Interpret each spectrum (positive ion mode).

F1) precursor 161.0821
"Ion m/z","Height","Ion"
"79.0293","114","C4H3N2+ (loss of C4H6N2)"
"92.0494","92","C6H6N+ (loss of C2H3N3)"
"93.0448","610","C5H5N2+ (loss of C3H4N2)"
"94.0400","42","C4H4N3+ (loss of C4H5N)"
"95.0604","180","C5H7N2+ (loss of C3H2N2)"
"96.0443","238",""
"107.0603","60","C6H7N2+ (loss of C2H2N2)"
"108.0556","68","C5H6N3+ (loss of C3H3N)"
"111.0553","100",""
"119.0604","207","C7H7N2+ (loss of CH2N2)"
"120.0556","935","C6H6N3+ (loss of C2H3N)"
"121.0634","242","C6H7N3+•"
"134.0712","180","C7H8N3+ (loss of HCN)"
"136.0506","51",""
"161.0822","1000","C8H9N4+ (precursor)"
Result: Ion formula C8H9N4+; adduct and structure open. Elutes at 25 s.

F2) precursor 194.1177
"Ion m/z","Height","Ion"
"107.0491","35","C7H7O+ (loss of C4H9NO)"
"135.0440","437","C8H7O2+ (loss of C3H9N)"
"143.0493","26",""
"151.0753","23","C9H11O2+ (loss of C2H5N)"
"161.0599","20",""
"171.0443","65",""
"176.1065","39","C11H14NO+ (loss of H2O)"
"194.1174","1000","C11H16NO2+ (precursor)"
Result: Ion formula C11H16NO2+; adduct and structure open. Elutes at 39 s.

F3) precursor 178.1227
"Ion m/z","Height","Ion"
"91.0542","49","C7H7+ (loss of C4H9NO)"
"100.0242","8",""
"100.0757","8","C5H10NO+ (loss of C6H6)"
"119.0491","146","C8H7O+ (loss of C3H9N)"
"121.0887","19","C8H11N+•"
"122.0592","6","C7H8NO+ (loss of C4H8)"
"125.0187","7",""
"128.0706","38",""
"135.1044","9",""
"136.0760","6","C8H10NO+ (loss of C3H6)"
"145.0884","7",""
"150.0916","8","C9H12NO+ (loss of C2H4)"
"154.9358","11",""
"155.0303","6",""
"160.0760","7",""
"160.0971","7",""
"160.1118","50","C11H14N+ (loss of H2O)"
"163.0992","6",""
"178.1228","1000","C11H16NO+ (precursor)"
Result: Likely formula C11H15NO ([M+H]+, ion C11H16NO+). Elutes at 40 s.
Possible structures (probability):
  Mephedrone, CNC(C)C(=O)c1ccc(C)cc1 as [M+H]+ (0.30)
  [(E)-2-(4-hydroxyphenyl)ethenyl]-trimethylazanium, C[N+](C)(C)C=Cc1ccc(O)cc1 as [M]+ (0.04)
  other (0.66)

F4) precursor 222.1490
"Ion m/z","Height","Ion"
"84.9598","39",""
"86.0964","20","C5H12N+"
"88.0756","9","C4H10NO+"
"90.9764","28",""
"91.9800","18",""
"96.0804","9","C6H10N+"
"102.9700","16",""
"119.0857","9","C9H11+"
"146.0962","16","C10H12N+ (loss of C3H8O2)"
"148.1115","15","C10H14N+ (loss of C3H6O2)"
"160.1125","10","C11H14N+ (loss of C2H6O2)"
"162.0905","9","C10H12NO+ (loss of C3H8O)"
"162.1279","66","C11H16N+ (loss of C2H4O2)"
"162.9732","22",""
"163.0755","50","C10H11O2+ (loss of C3H9N)"
"163.0872","12",""
"164.1064","60","C10H14NO+ (loss of C3H6O)"
"176.1066","19","C11H14NO+ (loss of C2H6O)"
"176.1425","11","C12H18N+ (loss of CH2O2)"
"178.1225","10","C11H16NO+ (loss of C2H4O)"
"180.1132","10",""
"180.9845","56",""
"186.1268","10","C13H16N+ (loss of 2 H2O)"
"204.1019","22",""
"204.1382","219","C13H18NO+ (loss of H2O)"
"205.0978","11",""
"222.1485","1000","C13H20NO2+ (precursor)"
Result: Ion formula C13H20NO2+; adduct and structure open. Elutes at 41 s.

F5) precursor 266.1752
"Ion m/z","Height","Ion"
"148.1124","8","C10H14N+"
"162.1274","9","C11H16N+"
"164.0462","8","C9H8O3+•"
"180.1380","16","C11H18NO+ (loss of C4H6O2)"
"181.1469","9",""
"192.1029","9","C11H14NO2+ (loss of C4H10O)"
"198.1122","57","C10H16NO3+ (loss of C5H8)"
"210.9510","10",""
"212.1436","11","C15H18N+ (loss of 3 H2O)"
"220.1340","12","C13H18NO2+ (loss of C2H6O)"
"230.1562","8",""
"248.1294","25",""
"248.1639","45","C15H22NO2+ (loss of H2O)"
"266.1754","1000","C15H24NO3+ (precursor)"
Result: Ion formula C15H24NO3+; adduct and structure open. Elutes at 41 s.
Possible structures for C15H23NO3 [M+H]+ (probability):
  5-(hydroxymethyl)-1-(3-phenylpropyl)piperidine-3,4-diol, OCC1CN(CCCc2ccccc2)CC(O)C1O (0.19)
  CC1CCC2C(C)C(=O)NC3OC4(C)CCC1C32O4 (0.05)
  Lentinulactam, C=C1C(=O)NC2(O)CC3CC(C)(C)C(O)C3C1(C)C2 (0.05)
  other (0.71)

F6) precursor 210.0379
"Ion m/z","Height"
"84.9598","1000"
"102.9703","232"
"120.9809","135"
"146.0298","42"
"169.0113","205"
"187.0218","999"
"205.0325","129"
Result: No annotation. Elutes at 42 s.

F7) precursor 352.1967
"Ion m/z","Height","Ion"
"83.0492","41","C5H7O+"
"85.0286","74","C4H5O2+"
"85.0649","103","C5H9O+"
"88.0757","212","C4H10NO+"
"99.0441","128","C5H7O2+"
"102.0552","87","C4H8NO2+"
"115.0755","48","C6H11O2+"
"132.1019","192","C6H14NO2+"
"143.0704","58","C7H11O3+"
"160.0967","43","C7H14NO3+"
"174.1126","588","C8H16NO3+"
"192.1230","1000","C8H18NO4+"
"352.1992","302","C15H30NO8+ (precursor)"
Result: Likely formula C15H29NO8 ([M+H]+, ion C15H30NO8+). Elutes at 116 s.
Possible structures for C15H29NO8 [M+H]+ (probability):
  COC1COC(OC2C(C)OC(O)C(O)C2N(C)C)C(OC)C1O (0.09)
  COC1C(O)C(C)OC(OC2C(C)OC(O)C(O)C2N(C)C)C1O (in silico) (0.06)
  COC1C(OC2C(O)OC(C)C(O)C2N(C)C)OC(C)C(O)C1O (in silico) (0.03)
  other (0.82)

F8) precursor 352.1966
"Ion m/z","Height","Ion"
"83.0493","89","C5H7O+"
"85.0285","396","C4H5O2+"
"88.0756","94","C4H10NO+"
"97.0647","240","C6H9O+"
"98.0602","53","C5H8NO+"
"111.0441","60","C6H7O2+"
"112.0756","99","C6H10NO+"
"125.0599","92","C7H9O2+"
"143.0704","295","C7H11O3+"
"160.0966","174","C7H14NO3+"
"174.1125","1000","C8H16NO3+"
"192.1229","80","C8H18NO4+"
"334.1865","147","C15H28NO7+ (loss of H2O)"
Result: Best ion formula, uncertain: C15H30NO8+. Elutes at 140 s.

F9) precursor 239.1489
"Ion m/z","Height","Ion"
"89.0598","1000","C4H9O2+"
"133.0860","394","C6H13O3+"
"153.0910","140","C9H13O2+ (loss of CH10O4)"
"177.1118","41","C8H17O4+ (loss of C2H6O2)"
"221.1324","58",""
"221.1654","43",""
Result: Ion formula C10H23O6+; adduct and structure open. Class: Organooxygen compounds. Possibly formed in the source. Elutes at 146 s.

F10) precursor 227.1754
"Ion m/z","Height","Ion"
"79.0545","20","C6H7+"
"90.9766","124",""
"96.0808","214","C6H10N+"
"97.0648","9","C6H9O+"
"109.0646","11","C7H9O+"
"113.1073","31","C6H13N2+"
"114.0913","118","C6H12NO+"
"115.0753","10","C6H11O2+"
"158.9643","11",""
"163.0021","9",""
"209.1649","206","C12H21N2O+ (loss of H2O)"
"210.1488","17","C12H20NO2+ (loss of NH3)"
"227.1755","1000","C12H23N2O2+ (precursor)"
Result: Ion formula C12H23N2O2+; adduct and structure open. Elutes at 153 s.

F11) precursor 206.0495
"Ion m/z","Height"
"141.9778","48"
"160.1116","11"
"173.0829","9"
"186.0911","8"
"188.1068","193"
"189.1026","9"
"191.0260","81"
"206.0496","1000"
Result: Unassigned. Elutes at 160 s.

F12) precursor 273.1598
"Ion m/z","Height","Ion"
"225.1015","37","C14H13N2O+ (loss of C2H8O)"
"226.1100","324","C14H14N2O+•"
"227.1180","57","C14H15N2O+ (loss of C2H6O)"
"240.1259","468","C15H16N2O+•"
"255.1494","720","C16H19N2O+ (loss of H2O)"
"273.1602","1000","C16H21N2O2+ (precursor)"
Result: Likely formula C16H20N2O2 ([M+H]+, ion C16H21N2O2+). Elutes at 161 s.

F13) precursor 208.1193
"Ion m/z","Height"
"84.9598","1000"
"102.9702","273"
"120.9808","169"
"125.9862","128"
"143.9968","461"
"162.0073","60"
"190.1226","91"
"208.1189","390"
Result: Unassigned. Elutes at 165 s.

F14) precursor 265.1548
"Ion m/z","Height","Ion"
"86.0966","56","C5H12N+"
"107.0853","23","C8H11+"
"122.0714","71",""
"123.0792","109",""
"124.0759","25","C7H10NO+"
"135.0809","26","C9H11O+"
"135.1166","79","C10H15+"
"136.0756","112","C8H10NO+"
"150.0914","35","C9H12NO+"
"150.1281","33","C10H16N+"
"159.1170","41","C12H15+"
"160.0756","35","C10H10NO+"
"161.0965","25","C11H13O+"
"163.0869","27","C9H11N2O+"
"164.1067","31","C10H14NO+"
"174.0915","192","C11H12NO+ (loss of C3H9NO2)"
"178.0864","37","C10H12NO2+ (loss of C4H9NO)"
"178.1225","29","C11H16NO+ (loss of C3H5NO2)"
"188.1076","43","C12H14NO+ (loss of C2H7NO2)"
"190.0864","40","C11H12NO2+ (loss of C3H9NO)"
"202.0857","29","C12H12NO2+ (loss of C2H9NO)"
"202.1231","24","C13H16NO+ (loss of CH5NO2)"
"204.1391","54","C13H18NO+ (loss of CH3NO2)"
"205.1345","155","C12H17N2O+ (loss of C2H4O2)"
"206.1174","214","C12H16NO2+ (loss of C2H5NO)"
"207.1138","27","C11H15N2O2+ (loss of C3H6O)"
"220.0921","28",""
"229.1331","49","C14H17N2O+ (loss of 2 H2O)"
"230.1174","77","C14H16NO2+ (loss of H2O + NH3)"
"233.1284","25","C13H17N2O2+ (loss of CH4O)"
"234.1351","34",""
"237.1168","30",""
"247.1060","41",""
"247.1447","367","C14H19N2O2+ (loss of H2O)"
"248.1283","374","C14H18NO3+ (loss of NH3)"
"265.1556","1000","C14H21N2O3+ (precursor)"
Result: Ion formula C14H21N2O3+; adduct and structure open. Elutes at 172 s.

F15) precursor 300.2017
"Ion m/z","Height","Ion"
"89.0598","1000","C4H9O2+ (*CCOCCO)"
"133.0859","605","C6H13O3+ (*CCOCCOCCO)"
"177.1122","185",""
"283.1753","438","C12H27O7+ (loss of NH3)"
Result: Hexaethylene glycol, OCCOCCOCCOCCOCCOCCO; C12H26O7, [M+NH4]+. No standard was run. Elutes at 176 s.
Possible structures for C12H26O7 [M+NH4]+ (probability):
  Hexaethylene glycol, OCCOCCOCCOCCOCCOCCO (0.95)
  other (0.05)

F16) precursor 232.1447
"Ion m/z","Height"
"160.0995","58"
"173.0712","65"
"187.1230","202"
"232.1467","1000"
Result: Not annotated. Elutes at 187 s.

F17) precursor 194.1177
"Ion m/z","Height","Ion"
"105.0700","12","C8H9+ (loss of C3H7NO2)"
"107.0495","19","C7H7O+ (loss of C4H9NO)"
"110.0966","13","C7H12N+ (loss of C4H4O2)"
"111.9685","16",""
"122.0603","10","C7H8NO+ (loss of C4H8O)"
"129.9793","9",""
"130.0168","18",""
"134.0595","10","C8H8NO+ (loss of C3H8O)"
"134.0965","14","C9H12N+ (loss of C2H4O2)"
"135.0441","223","C8H7O2+ (loss of C3H9N)"
"135.0915","36",""
"136.0757","84","C8H10NO+ (loss of C3H6O)"
"141.9710","17",""
"142.9781","17",""
"146.0461","24",""
"148.0756","18","C9H10NO+ (loss of C2H6O)"
"148.1117","9","C10H14N+ (loss of CH2O2)"
"149.0965","10","C10H13O+ (loss of CH3NO)"
"150.0915","224","C9H12NO+ (loss of C2H4O)"
"151.0985","12",""
"152.0698","10","C8H10NO2+ (loss of C3H6)"
"152.1073","23","C9H14NO+ (loss of C2H2O)"
"152.1185","14",""
"162.0778","11",""
"164.0568","12",""
"164.1072","66","C10H14NO+ (loss of CH2O)"
"166.0862","14","C9H12NO2+ (loss of C2H4)"
"166.1222","14","C10H16NO+ (loss of CO)"
"168.1014","36","C9H14NO2+ (loss of C2H2)"
"170.9588","14",""
"170.9735","35",""
"176.0704","46",""
"176.1069","180","C11H14NO+ (loss of H2O)"
"177.0238","12",""
"181.0722","20",""
"194.1173","1000","C11H16NO2+ (precursor)"
Result: Ion formula C11H16NO2+; adduct and structure open. Elutes at 187 s.

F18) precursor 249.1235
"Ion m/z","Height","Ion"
"84.9598","16",""
"93.0699","22","C7H9+"
"110.0600","24","C6H8NO+"
"113.0596","33","C6H9O2+"
"133.1013","19","C10H13+"
"135.0806","17","C9H11O+"
"143.0856","17","C11H11+"
"146.0597","21","C9H8NO+"
"147.0798","16","C10H11O+"
"148.0753","16","C9H10NO+"
"160.0755","43","C10H10NO+ (loss of C3H7NO2)"
"161.0953","24","C11H13O+ (loss of C2H4N2O2)"
"162.0917","37","C10H12NO+ (loss of C3H5NO2)"
"176.1068","32","C11H14NO+ (loss of C2H3NO2)"
"177.1022","51","C10H13N2O+ (loss of C3H4O2)"
"185.1075","126","C12H13N2+ (loss of CH2O2 + H2O)"
"188.1068","21","C12H14NO+ (loss of CH3NO2)"
"189.0894","21",""
"189.1043","20",""
"202.9620","36",""
"203.1186","17","C12H15N2O+ (loss of CH2O2)"
"203.1427","16",""
"204.1026","58","C12H14NO2+ (loss of CH3NO)"
"204.1203","19",""
"204.1384","22",""
"208.0973","18","C11H14NO3+ (loss of C2H3N)"
"213.1017","42","C13H13N2O+ (loss of 2 H2O)"
"217.0975","122","C12H13N2O2+ (loss of CH4O)"
"231.1135","381","C13H15N2O2+ (loss of H2O)"
"231.1350","17",""
"231.1508","29",""
"232.0968","38","C13H14NO3+ (loss of NH3)"
"232.1339","21",""
"249.1237","1000","C13H17N2O3+ (precursor)"
Result: Ion formula C13H17N2O3+; adduct and structure open. Elutes at 192 s.

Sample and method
Source given for the study: environmental samples
Instrument: Q Exactive
Study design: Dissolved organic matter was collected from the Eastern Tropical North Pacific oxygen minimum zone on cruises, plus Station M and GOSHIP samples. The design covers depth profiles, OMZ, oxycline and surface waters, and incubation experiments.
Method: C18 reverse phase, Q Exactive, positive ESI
Setting: oxycline
Extract: solid phase extraction (PPL), methanol
Material: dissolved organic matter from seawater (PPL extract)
Study: Lab ETNP 2017 and 2018
